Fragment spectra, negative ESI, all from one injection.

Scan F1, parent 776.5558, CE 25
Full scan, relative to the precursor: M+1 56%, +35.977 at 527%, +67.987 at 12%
110.923 6
253.215 9 C16H29O2-
285.257 27 C21H33-
310.009 8
329.247 100 C22H33O2-
425.669 6
446.301 11 C23H45NO5P-
464.312 26 C23H47NO6P-
776.556 30 C45H79NO7P- precursor
ID: Likely formula C45H80NO7P ([M-H]-, ion C45H79NO7P-). Likely class: Glycerophospholipids. Estimated probability 0.98. RT 11.6 min.

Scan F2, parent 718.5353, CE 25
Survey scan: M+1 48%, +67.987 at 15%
126.903 13
140.010 3
255.231 100 C16H31O2-
283.262 50 C18H35O2-
480.306 6 C23H47NO7P-
718.536 28 C39H77NO8P- precursor
ID: [M-H]- of PE 16:0_18:0, C39H78NO8P (rule-based lipid annotation). RT 11.6 min.

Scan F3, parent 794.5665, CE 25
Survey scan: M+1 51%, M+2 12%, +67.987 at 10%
140.010 4
196.036 2
259.241 7 C19H31-
303.231 100 C20H31O2-
311.293 41 C20H39O2-
331.263 3
508.338 7 C25H51NO7P-
794.566 21 C45H81NO8P- precursor
ID: Fragments are those of a phosphatidylethanolamine. Mass fits PE 20:0_20:4, C45H82NO8P, as [M-H]-. RT 11.6 min.

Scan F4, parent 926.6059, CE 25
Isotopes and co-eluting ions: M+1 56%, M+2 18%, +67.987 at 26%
102.849 3
107.881 4
112.984 100 C2H2NaO4-
158.976 6 CH3O9-
253.221 4
281.245 6
548.281 6
691.512 4
721.492 5
858.532 31
ID: Composition C48H90NNaO12P-; not identified further. This ion alone may not settle the call. Estimated probability 0.98. RT 11.6 min.

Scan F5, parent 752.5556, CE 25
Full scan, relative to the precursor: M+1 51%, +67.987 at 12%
90.094 3
147.106 3
153.028 3
198.168 3
303.230 4
305.246 79 C20H33O2-
333.278 100 C22H37O2-
389.689 3
418.271 5
436.281 10 C21H43NO6P-
446.304 3
464.311 10 C23H47NO6P-
682.550 3
752.559 34 C43H79NO7P- precursor
ID: Likely formula C43H80NO7P ([M-H]-, ion C43H79NO7P-). Likely class: Glycerophospholipids. Estimated probability 0.94. RT 11.7 min.

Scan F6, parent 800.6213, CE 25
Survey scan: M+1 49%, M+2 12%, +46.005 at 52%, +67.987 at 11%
89.023 25
101.023 32 C4H5O3-
113.023 19 C5H5O3-
119.033 22 C4H7O4-
143.032 6
161.044 4 C6H9O5-
179.054 10 C6H11O6-
237.221 3
279.232 10 C18H31O2-
311.295 6
336.324 6 C22H42NO-
581.733 2
592.564 94 C38H74NO3-
754.616 100 C44H84NO8- (loss of CH2O2)
ID: Composition C45H86NO10-; not identified further. Estimated probability 0.99. RT 11.7 min.

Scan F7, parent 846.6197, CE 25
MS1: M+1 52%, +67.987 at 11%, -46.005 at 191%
168.041 5
281.247 100 C18H33O2-
297.278 33 C19H37O2-
329.246 14 C22H33O2-
331.262 4
359.294 17
522.360 4
670.792 3
778.568 17 C45H81NO7P- (loss of CH8O3)
786.598 50 C44H85NO8P- (loss of C2H4O2)
ID: Fragments are those of a phosphatidylcholine. Mass fits PC 18:1_19:0, C45H88NO8P, as [M+HCOO]-. RT 11.7 min.

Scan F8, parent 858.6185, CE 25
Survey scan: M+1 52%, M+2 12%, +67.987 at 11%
102.955 2
144.880 3
168.041 4
279.196 5
279.231 100 C18H31O2-
281.247 7 C18H33O2-
283.263 16 C18H35O2-
307.262 44 C20H35O2-
311.293 32 C20H39O2-
381.378 2
536.370 5
689.311 3
741.536 3
798.597 66 C45H85NO8P- (loss of C2H4O2)
ID: Level 3: PC 38:2 | C46H88NO8P | [M+HCOO]-. Sum composition; the individual chains are not resolved. RT 11.7 min.

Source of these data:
Mass spectrometer: Thermo Q Exactive Plus Orbitrap
Study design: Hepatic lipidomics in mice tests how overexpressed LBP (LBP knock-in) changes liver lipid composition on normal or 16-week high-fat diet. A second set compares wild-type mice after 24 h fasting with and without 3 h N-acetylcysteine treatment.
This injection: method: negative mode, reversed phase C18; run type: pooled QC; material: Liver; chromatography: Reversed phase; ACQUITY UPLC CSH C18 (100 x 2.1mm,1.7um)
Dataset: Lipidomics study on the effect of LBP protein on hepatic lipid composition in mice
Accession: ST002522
